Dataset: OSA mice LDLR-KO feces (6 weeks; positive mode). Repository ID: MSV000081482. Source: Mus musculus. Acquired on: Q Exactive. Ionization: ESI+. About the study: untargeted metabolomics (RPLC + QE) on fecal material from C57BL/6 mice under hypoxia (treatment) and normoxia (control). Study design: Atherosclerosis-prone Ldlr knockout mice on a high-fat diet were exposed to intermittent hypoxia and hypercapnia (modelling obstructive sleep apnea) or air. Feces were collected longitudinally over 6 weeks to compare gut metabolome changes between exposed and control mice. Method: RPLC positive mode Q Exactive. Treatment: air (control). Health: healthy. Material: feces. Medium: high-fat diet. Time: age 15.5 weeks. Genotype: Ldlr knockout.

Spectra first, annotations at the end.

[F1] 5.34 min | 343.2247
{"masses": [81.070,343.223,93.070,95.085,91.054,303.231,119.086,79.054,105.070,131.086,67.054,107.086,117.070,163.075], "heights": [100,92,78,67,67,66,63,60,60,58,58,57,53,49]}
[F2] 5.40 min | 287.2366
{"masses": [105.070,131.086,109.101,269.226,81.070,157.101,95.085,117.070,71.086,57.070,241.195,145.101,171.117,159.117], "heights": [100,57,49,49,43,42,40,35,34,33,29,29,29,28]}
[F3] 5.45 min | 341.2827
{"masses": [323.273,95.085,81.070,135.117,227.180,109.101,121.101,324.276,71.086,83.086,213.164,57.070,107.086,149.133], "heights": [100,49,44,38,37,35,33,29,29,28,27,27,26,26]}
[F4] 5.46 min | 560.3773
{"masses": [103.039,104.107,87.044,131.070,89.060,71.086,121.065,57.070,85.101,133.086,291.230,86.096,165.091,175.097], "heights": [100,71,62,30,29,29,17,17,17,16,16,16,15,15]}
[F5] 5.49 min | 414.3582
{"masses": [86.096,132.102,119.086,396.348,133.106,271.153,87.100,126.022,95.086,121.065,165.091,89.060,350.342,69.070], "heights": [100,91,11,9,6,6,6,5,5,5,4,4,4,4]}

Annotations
F1 (343.2247): No confident match or formula.
F2 (287.2366): No confident match or formula.
F3 (341.2827): Unassigned.
F4 (560.3773): Composition C29H54NO9+; not identified further.
F5 (414.3582): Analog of 3-hydroxyhexadecanoyl leucine (CCCCCCCCCCCCCC(O)CC(=O)NC(CC(C)C)C(=O)O); mass difference +28.0313, +C2H4. Formula C24H47NO4, [M+H]+. Most simply C2H4 more (chain two carbons longer, or two methyls), position undetermined. Treat the relationship as a lead only.
